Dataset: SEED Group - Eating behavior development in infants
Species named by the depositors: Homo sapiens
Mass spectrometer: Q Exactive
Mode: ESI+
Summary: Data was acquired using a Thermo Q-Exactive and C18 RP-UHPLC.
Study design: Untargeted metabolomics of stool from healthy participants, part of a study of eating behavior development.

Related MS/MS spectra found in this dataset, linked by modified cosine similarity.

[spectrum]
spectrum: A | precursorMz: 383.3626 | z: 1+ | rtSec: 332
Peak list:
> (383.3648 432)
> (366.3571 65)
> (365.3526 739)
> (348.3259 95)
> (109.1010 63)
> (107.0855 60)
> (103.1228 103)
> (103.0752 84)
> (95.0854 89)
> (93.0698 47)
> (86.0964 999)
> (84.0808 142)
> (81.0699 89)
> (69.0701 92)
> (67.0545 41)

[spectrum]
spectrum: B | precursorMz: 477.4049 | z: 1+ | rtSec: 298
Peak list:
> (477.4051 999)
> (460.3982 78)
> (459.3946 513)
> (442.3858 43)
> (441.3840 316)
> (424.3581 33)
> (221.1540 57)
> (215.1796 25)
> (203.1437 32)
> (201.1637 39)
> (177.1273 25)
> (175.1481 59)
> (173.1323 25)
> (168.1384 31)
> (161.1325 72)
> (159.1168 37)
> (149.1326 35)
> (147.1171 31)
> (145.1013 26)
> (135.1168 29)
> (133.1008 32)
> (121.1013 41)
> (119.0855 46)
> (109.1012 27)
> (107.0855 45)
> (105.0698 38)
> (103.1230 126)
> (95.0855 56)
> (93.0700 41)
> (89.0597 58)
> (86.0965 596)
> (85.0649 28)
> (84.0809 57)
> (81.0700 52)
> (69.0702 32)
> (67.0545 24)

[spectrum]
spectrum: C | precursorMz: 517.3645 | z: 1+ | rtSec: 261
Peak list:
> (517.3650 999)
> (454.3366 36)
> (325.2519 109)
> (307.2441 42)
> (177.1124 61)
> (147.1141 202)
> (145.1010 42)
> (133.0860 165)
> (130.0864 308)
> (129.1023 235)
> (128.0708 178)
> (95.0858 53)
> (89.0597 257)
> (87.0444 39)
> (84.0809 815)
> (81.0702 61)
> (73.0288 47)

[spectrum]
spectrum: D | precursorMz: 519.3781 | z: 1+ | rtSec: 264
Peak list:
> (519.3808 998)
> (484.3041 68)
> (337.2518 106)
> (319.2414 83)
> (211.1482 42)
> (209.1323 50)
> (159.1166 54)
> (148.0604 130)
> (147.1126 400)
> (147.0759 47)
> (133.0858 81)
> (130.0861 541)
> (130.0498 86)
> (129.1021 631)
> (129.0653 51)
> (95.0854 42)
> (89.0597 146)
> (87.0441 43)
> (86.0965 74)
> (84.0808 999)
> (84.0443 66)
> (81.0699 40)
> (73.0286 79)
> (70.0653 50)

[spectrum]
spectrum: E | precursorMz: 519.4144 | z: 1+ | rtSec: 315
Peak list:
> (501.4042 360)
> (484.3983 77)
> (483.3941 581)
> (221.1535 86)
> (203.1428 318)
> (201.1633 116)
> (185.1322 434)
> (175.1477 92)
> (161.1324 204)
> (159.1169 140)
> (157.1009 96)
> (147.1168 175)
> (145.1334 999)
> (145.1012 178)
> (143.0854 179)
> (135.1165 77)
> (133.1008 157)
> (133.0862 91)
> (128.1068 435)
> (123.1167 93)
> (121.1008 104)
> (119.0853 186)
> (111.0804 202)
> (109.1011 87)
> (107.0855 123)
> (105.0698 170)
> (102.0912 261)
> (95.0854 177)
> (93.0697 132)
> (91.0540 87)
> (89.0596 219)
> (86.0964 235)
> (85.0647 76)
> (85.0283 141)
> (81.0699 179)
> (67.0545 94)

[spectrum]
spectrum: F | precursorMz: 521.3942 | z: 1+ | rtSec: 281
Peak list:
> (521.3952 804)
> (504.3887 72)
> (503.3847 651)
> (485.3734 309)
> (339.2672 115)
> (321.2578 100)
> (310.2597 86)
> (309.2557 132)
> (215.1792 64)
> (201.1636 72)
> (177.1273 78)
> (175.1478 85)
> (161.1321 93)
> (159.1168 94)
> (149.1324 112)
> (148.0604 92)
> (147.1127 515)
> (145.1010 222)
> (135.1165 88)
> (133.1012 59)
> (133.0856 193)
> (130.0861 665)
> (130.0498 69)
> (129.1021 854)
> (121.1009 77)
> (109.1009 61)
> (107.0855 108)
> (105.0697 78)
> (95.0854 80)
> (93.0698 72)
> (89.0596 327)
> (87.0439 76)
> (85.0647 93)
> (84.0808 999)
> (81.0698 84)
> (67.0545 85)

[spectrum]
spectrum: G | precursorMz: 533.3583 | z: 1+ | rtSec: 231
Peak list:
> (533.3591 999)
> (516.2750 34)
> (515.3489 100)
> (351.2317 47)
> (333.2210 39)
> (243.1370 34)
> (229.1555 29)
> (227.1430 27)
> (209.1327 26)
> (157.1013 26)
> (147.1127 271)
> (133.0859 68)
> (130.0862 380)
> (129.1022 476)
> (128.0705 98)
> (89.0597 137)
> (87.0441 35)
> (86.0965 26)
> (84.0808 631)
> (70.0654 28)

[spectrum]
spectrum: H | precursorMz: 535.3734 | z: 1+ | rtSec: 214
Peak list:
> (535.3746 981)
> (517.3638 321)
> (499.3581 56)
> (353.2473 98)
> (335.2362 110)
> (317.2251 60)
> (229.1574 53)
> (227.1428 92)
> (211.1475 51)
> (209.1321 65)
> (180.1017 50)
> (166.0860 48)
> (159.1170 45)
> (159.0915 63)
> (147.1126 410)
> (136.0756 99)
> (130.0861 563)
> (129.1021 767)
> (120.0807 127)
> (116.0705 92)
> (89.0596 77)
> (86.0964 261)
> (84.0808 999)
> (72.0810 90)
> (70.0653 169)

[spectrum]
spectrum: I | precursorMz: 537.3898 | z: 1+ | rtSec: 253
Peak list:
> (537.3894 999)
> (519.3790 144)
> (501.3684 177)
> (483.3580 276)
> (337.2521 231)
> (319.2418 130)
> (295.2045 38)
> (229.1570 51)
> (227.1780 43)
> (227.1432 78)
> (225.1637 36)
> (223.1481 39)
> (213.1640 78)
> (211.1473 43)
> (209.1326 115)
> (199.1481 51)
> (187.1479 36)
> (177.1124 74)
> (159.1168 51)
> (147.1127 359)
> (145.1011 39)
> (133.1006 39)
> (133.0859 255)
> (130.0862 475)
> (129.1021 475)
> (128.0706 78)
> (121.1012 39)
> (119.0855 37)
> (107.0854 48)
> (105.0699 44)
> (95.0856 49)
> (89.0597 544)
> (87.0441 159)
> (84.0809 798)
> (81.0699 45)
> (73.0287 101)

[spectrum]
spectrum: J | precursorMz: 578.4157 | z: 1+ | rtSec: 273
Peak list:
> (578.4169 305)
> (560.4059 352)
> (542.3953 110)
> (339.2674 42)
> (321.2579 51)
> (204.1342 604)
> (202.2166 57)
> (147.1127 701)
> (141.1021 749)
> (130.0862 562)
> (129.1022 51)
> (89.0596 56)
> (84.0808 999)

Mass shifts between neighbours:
I - G: 4.0316 (+H4)
I - D: 18.0117 (+H2O)
I - F: 15.9957 (+O)
I - C: 20.0253 (+H4O)
H - G: 2.0151 (+H2)
F - B: 43.9893 (+CO2)
J - F: 57.0215 (+C2H3NO)
B - A: 94.0423 (+C6H6O)
E - B: 42.0096 (+C2H2O)

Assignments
I: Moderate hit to Lys-CA, CC(CCC(=O)NC(CCCCN)C(=O)O)C1CCC2C3C(O)CC4CC(O)CCC4(C)C3CC(O)C12C; C30H52N2O6 as [M+H]+. The formula is firmer than the structure.
G: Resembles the [M+H]+ spectrum of Lys-bMCA (CC(CCC(=O)NC(CCCCN)C(=O)O)C1CCC2C3C(O)C(O)C4CC(O)CCC4(C)C3CCC12C, m/z 537.3898); the precursor differs by -H4. That gives C30H48N2O6 ([M+H]+). Treat the relationship as a lead only.
D: The ion is C30H51N2O5+.
F: Ion C30H53N2O5+, likely [M+H]+ of C30H52N2O5; structure open. Likely class: Steroids and steroid derivatives.
C: Ion formula probably C30H49N2O5+.
H: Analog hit: Lys-bMCA | CC(CCC(=O)NC(CCCCN)C(=O)O)C1CCC2C3C(O)C(O)C4CC(O)CCC4(C)C3CCC12C | [M+H]+ | delta -2.0157 | -H2. Likely C30H50N2O6, observed as [M+H]+. The scaffold is a hypothesis.
B: Fragment formulas: 459.3946 C29H51N2O2+, 441.3840 C29H49N2O+, 175.1481 C13H19+, 161.1325 C12H17+, 103.1230 C5H15N2+, 86.0965 C5H12N+. Ion C29H53N2O3+, likely [M+H]+ of C29H52N2O3; structure open. Likely class: Steroids and steroid derivatives. Confidence 0.95.
J: Ion C32H56N3O6+, likely [M+H]+ of C32H55N3O6; structure open. Likely class: Steroids and steroid derivatives.
A: Ion C23H47N2O2+, likely [M+H]+ of C23H46N2O2; structure open. Likely class: Fatty Acyls.
E: Ion C31H55N2O4+, likely [M+H]+ of C31H54N2O4; structure open. Likely class: Steroids and steroid derivatives.
